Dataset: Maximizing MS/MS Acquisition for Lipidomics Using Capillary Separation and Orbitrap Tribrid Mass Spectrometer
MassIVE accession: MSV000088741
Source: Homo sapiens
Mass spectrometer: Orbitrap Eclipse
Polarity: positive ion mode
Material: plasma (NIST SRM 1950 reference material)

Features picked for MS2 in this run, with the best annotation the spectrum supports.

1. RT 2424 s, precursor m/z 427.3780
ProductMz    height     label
  57.0698     0.049   C4H9+
  71.0853     0.130  C5H11+
 121.1009     0.102  C9H13+
 122.1042     0.060
 139.1115     0.270 C9H15O+
 140.1147     0.128
 203.1276     1.000 C10H19O4+
 204.1308     0.548
What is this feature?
Likely formula C26H50O4 ([M+H]+, ion C26H51O4+). Class: Fatty Acyls. Confidence 0.99.
Possible structures for C26H50O4 [M+H]+ (probability): bis (2ethylhexyl) sebacate, CCCCC(CC)COC(=O)CCCCCCCCC(=O)OCC(CC)CCCC 30%; Dioctyl sebacate, CCCCCCCCOC(=O)CCCCCCCCC(=O)OCCCCCCCC 18%; bis(6-methylheptyl) decanedioate, CC(C)CCCCCOC(=O)CCCCCCCCC(=O)OCCCCCC(C)C 5%; bis(2-ethylhexyl) 2-ethyloctanedioate, CCCCC(CC)COC(=O)CCCCCC(CC)C(=O)OCC(CC)CCCC 4%; none of these 43%

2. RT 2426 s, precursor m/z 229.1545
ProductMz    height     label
  55.0541     0.114   C4H7+
  69.0696     0.183   C5H9+
  88.0753     0.084 C4H10NO+
 100.0752     1.000 C5H10NO+
 114.0909     0.111 C6H12NO+
 229.1533     0.061 C11H21N2O3+ precursor
What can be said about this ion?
Best ion formula, uncertain: C11H21N2O3+. Confidence 0.81.

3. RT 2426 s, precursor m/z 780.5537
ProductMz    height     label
  86.0962     0.176 C5H12N+
 146.9815     0.440 C2H5NaO4P+
 184.0731     1.000
 575.5055     0.141 C40H65NO+•
 597.4879     0.453 C39H65O4+
 721.4805     0.142
 780.5598     0.084
Which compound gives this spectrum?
Ion formula C42H80NNaO8P+; adduct and structure open. Class: Glycerophospholipids. Confidence 0.99.

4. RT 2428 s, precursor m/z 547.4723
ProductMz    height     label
  67.0541     0.250   C5H7+
  69.0698     0.282   C5H9+
  71.0856     0.080  C5H11+
  79.0541     0.084   C6H7+
  81.0697     0.452   C6H9+
  83.0853     0.343  C6H11+
  85.1012     0.039  C6H13+
  93.0696     0.120   C7H9+
  95.0853     0.554  C7H11+
  97.1010     0.305  C7H13+
 107.0851     0.106  C8H11+
 109.1010     0.400  C8H13+
 111.0801     0.060 C7H11O+
 111.1166     0.188  C8H15+
 120.9953     0.038
 121.1009     0.399  C9H13+
 123.1167     0.166  C9H15+
 124.1487     0.043
 125.0961     0.055 C8H13O+
 135.1166     0.480 C10H15+
 137.1321     0.065 C10H17+
 149.1323     0.153 C11H17+
 153.1275     0.050 C10H17O+
 163.1478     0.077 C12H19+
 191.1792     0.093 C14H23+
 209.1896     0.183 C14H25O+
 211.2036     0.039
 219.2101     0.078 C16H27+
 237.2210     0.129 C16H29O+
 247.2415     0.044 C18H31+
 263.2371     0.040 C18H31O+
 265.2524     0.160 C18H33O+
 311.2574     0.042 C19H35O3+
 421.9268     0.040
 490.7570     0.034
 547.4722     1.000 C35H63O4+ precursor
Best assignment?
Ion formula C35H63O4+; adduct and structure open. Class: Glycerolipids. Confidence 0.99.

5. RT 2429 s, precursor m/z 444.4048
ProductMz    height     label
  71.0853     0.108  C5H11+
 121.1006     0.075  C9H13+
 139.1111     0.200 C9H15O+
 185.1165     0.507 C10H17O3+
 203.1270     1.000 C10H19O4+
What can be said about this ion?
Ion formula C26H54NO4+; adduct and structure open. Class: Fatty Acyls. Confidence 1.00.

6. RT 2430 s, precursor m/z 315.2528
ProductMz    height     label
  55.0177     0.452  C3H3O+
  56.0210     0.086
  57.0697     0.288   C4H9+
  61.0637     0.056  C3H9O+
  69.0699     0.139   C5H9+
  71.0853     0.295  C5H11+
  81.0696     0.359   C6H9+
  82.0728     0.133
  91.0538     0.337   C7H7+
  92.0573     0.273
  93.0602     0.068
  95.0854     0.065  C7H11+
  97.1009     0.084  C7H13+
 121.1007     0.655  C9H13+
 139.1112     1.000 C9H15O+
 149.0220     0.083
 149.0591     0.110
 150.0269     0.079
 151.0279     0.121
 185.1165     0.458 C10H17O3+
 203.1273     0.438 C10H19O4+
 226.1146     0.283
What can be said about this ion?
Likely formula C18H34O4 ([M+H]+, ion C18H35O4+). Class: Fatty Acyls. Confidence 1.00.
Possible structures for C18H34O4 [M+H]+ (probability): Dibutyl sebacate, CCCCOC(=O)CCCCCCCCC(=O)OCCCC 30%; 10-(2-ethylhexoxy)-10-oxodecanoic acid, CCCCC(CC)COC(=O)CCCCCCCCC(=O)O 6%; 10-octoxy-10-oxodecanoic acid, CCCCCCCCOC(=O)CCCCCCCCC(=O)O 4%; none of these 60%

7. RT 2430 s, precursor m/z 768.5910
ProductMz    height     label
  95.0855     0.056  C7H11+
  97.1008     0.048  C7H13+
 109.1009     0.049  C8H13+
 184.0731     1.000 C5H15NO4P+
 467.4093     0.111 C29H55O4+
 495.4421     0.307 C34H57NO+•
 523.4753     0.128
 551.5074     0.074
 579.5386     0.071
 627.5312     0.045 C41H71O4+
What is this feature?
Lipid: PC O-36:4 (C44H82NO7P, [M+H]+).

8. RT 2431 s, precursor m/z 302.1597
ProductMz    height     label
  55.0178     0.081  C3H3O+
  57.0699     0.058   C4H9+
  89.0060     0.041
  99.0436     1.000 C5H7O2+
 102.0909     0.050
 141.0905     0.089 C8H13O2+
 213.1122     0.074 C11H17O4+ (C3H7NO2 lost)
What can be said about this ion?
Ion formula C14H24NO6+; adduct and structure open. Confidence 0.99.

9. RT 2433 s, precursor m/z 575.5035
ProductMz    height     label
  67.0539     0.220   C5H7+
  69.0695     0.166   C5H9+
  71.0852     0.127  C5H11+
  79.0538     0.065   C6H7+
  81.0694     0.474   C6H9+
  83.0851     0.243  C6H11+
  85.1007     0.100  C6H13+
  91.0537     0.027   C7H7+
  93.0694     0.086   C7H9+
  95.0850     0.543  C7H11+
  97.1006     0.186  C7H13+
 107.0849     0.087  C8H11+
 109.1006     0.334  C8H13+
 111.1163     0.085  C8H15+
 119.0850     0.026  C9H11+
 121.1005     0.191  C9H13+
 123.1162     0.194  C9H15+
 133.1004     0.049 C10H13+
 135.1162     0.177 C10H15+
 137.1318     0.097 C10H17+
 147.1161     0.046 C11H15+
 149.1317     0.100 C11H17+
 151.1474     0.052 C11H19+
 153.1268     0.032 C10H17O+
 161.1315     0.042 C12H17+
 163.1474     0.063 C12H19+
 165.1630     0.026 C12H21+
 175.1473     0.035 C13H19+
 219.2100     0.035 C16H27+
 237.2204     0.076 C16H29O+
 239.2360     0.090 C16H31O+
 245.2253     0.039 C18H29+
 247.2411     0.031 C18H31+
 263.2363     0.116 C18H31O+
 265.2516     0.077 C18H33O+
 575.5021     1.000 C37H67O4+ precursor
What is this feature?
Ion formula C37H67O4+; adduct and structure open. Confidence 0.99.

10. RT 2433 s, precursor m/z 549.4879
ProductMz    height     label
  61.0560     0.020
  67.0540     0.153   C5H7+
  69.0696     0.169   C5H9+
  71.0853     0.171  C5H11+
  79.0538     0.035   C6H7+
  81.0695     0.346   C6H9+
  83.0852     0.251  C6H11+
  85.1008     0.132  C6H13+
  93.0695     0.066   C7H9+
  95.0851     0.497  C7H11+
  97.1007     0.223  C7H13+
 107.0850     0.050  C8H11+
 109.1007     0.290  C8H13+
 111.1164     0.120  C8H15+
 121.1007     0.177  C9H13+
 123.1163     0.170  C9H15+
 125.1321     0.023  C9H17+
 135.1163     0.160 C10H15+
 137.1320     0.090 C10H17+
 149.1318     0.078 C11H17+
 151.1479     0.034 C11H19+
 153.1269     0.022 C10H17O+
 163.1473     0.026 C12H19+
 211.2050     0.094 C14H27O+
 219.2101     0.055 C16H27+
 237.2206     0.121 C16H29O+
 239.2362     0.073 C16H31O+
 247.2409     0.036 C18H31+
 265.2517     0.091 C18H33O+
 549.4865     1.000 C35H65O4+ precursor
What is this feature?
Ion formula C35H65O4+; adduct and structure open. Class: Glycerolipids. Confidence 1.00.

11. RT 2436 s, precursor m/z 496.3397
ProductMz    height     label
  86.0962     0.057 C5H12N+
 104.1067     0.690 C5H14NO+
 184.0731     1.000 C5H15NO4P+
 478.3260     0.045 C24H49NO6P+ (H2O lost)
 496.3411     0.122 C24H51NO7P+ precursor
What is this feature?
Lipid: LPC 16:0 (C24H50NO7P, [M+H]+).

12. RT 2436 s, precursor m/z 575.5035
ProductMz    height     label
  67.0539     0.483   C5H7+
  69.0696     0.323   C5H9+
  71.0852     0.254  C5H11+
  79.0538     0.120   C6H7+
  81.0695     0.931   C6H9+
  82.0728     0.163
  83.0851     0.503  C6H11+
  84.0884     0.097
  85.1007     0.231  C6H13+
  91.0538     0.084   C7H7+
  93.0694     0.197   C7H9+
  95.0850     1.000  C7H11+
  96.0884     0.296
  97.1007     0.322  C7H13+
  98.1039     0.102
 107.0850     0.142  C8H11+
 109.1006     0.611  C8H13+
 110.1042     0.154
 111.1162     0.124  C8H15+
 121.1005     0.370  C9H13+
 122.1039     0.122
 123.1162     0.398  C9H15+
 124.1198     0.107
 133.1006     0.081 C10H13+
 135.1161     0.298 C10H15+
 137.1320     0.172 C10H17+
 138.1351     0.087
 149.1315     0.122 C11H17+
 161.1318     0.089 C12H17+
 163.1478     0.122 C12H19+
 237.2200     0.087 C16H29O+
 239.2359     0.134 C16H31O+
 240.2393     0.106
 263.2362     0.161 C18H31O+
 264.2399     0.126
 265.2518     0.095 C18H33O+
Best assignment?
Ion formula C37H67O4+; adduct and structure open. Confidence 0.99.

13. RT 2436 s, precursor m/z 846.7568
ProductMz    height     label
  81.0698     0.157   C6H9+
  83.0854     0.066  C6H11+
  95.0854     0.187  C7H11+
  97.1010     0.066  C7H13+
 109.1010     0.117  C8H13+
 121.1009     0.079  C9H13+
 123.1166     0.080  C9H15+
 135.1166     0.075 C10H15+
 137.1322     0.046 C10H17+
 237.2212     0.068 C16H29O+
 263.2369     0.090 C18H31O+
 547.4719     0.368 C35H63O4+
 549.4873     1.000 C35H65O4+
 573.4874     0.619 C37H65O4+
 575.5029     0.562 C37H67O4+
 601.5186     0.324 C39H69O4+
What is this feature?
triacylglycerol; TG 50:3; C53H96O6; [M+NH4]+.

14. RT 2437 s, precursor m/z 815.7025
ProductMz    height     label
  86.0960     0.048 C5H12N+
 184.0730     1.000 C5H15NO4P+
 185.0764     0.142
Which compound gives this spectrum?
sphingomyelin; SM 42:1;O2; C47H95N2O6P; [M+H]+.

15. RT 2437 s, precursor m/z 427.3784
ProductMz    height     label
  57.0697     0.065   C4H9+
  71.0853     0.116  C5H11+
 121.1009     0.107  C9H13+
 122.1043     0.054
 139.1115     0.249 C9H15O+
 140.1149     0.147
 203.1276     1.000 C10H19O4+
 204.1310     0.588
What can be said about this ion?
Likely formula C26H50O4 ([M+H]+, ion C26H51O4+). Class: Fatty Acyls. Confidence 0.99.
Possible structures for C26H50O4 [M+H]+ (probability): bis (2ethylhexyl) sebacate, CCCCC(CC)COC(=O)CCCCCCCCC(=O)OCC(CC)CCCC 30%; Dioctyl sebacate, CCCCCCCCOC(=O)CCCCCCCCC(=O)OCCCCCCCC 18%; bis(6-methylheptyl) decanedioate, CC(C)CCCCCOC(=O)CCCCCCCCC(=O)OCCCCCC(C)C 5%; bis(2-ethylhexyl) 2-ethyloctanedioate, CCCCC(CC)COC(=O)CCCCCC(CC)C(=O)OCC(CC)CCCC 4%; none of these 43%

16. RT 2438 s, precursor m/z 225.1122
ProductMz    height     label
  55.0178     1.000  C3H3O+
  57.0698     0.066   C4H9+
  79.0540     0.152   C6H7+
  81.0697     0.394   C6H9+
 105.0332     0.526  C7H5O+
 147.0442     0.053 C9H7O2+ (C3H10O2 lost)
Best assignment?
Ion formula C12H17O4+; adduct and structure open. Confidence 0.99.

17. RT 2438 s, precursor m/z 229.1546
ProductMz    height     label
  55.0541     0.205   C4H7+
  57.0698     0.077   C4H9+
  67.0541     0.121   C5H7+
  69.0695     0.211   C5H9+
  81.0698     0.061   C6H9+
  83.0852     0.079  C6H11+
  84.0889     0.046
  88.0757     0.117 C4H10NO+
  95.0854     0.146  C7H11+
 100.0753     1.000 C5H10NO+
 101.0593     0.067 C5H9O2+
 105.0329     0.122  C7H5O+
 108.0441     0.147 C6H6NO+
 109.1010     0.072  C8H13+
 111.0439     0.061 C6H7O2+
 114.0909     0.137 C6H12NO+
 115.0749     0.102 C6H11O2+
 151.0381     0.072
 229.1548     0.096 C11H21N2O3+ precursor
What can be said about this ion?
Best ion formula, uncertain: C11H21N2O3+. Confidence 0.81.

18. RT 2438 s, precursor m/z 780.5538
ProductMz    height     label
  86.0962     0.142 C5H12N+
 146.9815     0.427 C2H5NaO4P+
 184.0730     1.000
 575.5051     0.135 C40H65NO+•
 597.4872     0.360 C39H65O4+
 721.4765     0.134 C39H71NaO8P+ (C3H9N lost)
 780.5527     0.108 C42H80NNaO8P+ precursor
Best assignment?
Ion formula C42H80NNaO8P+; adduct and structure open. Class: Glycerophospholipids. Confidence 0.99.
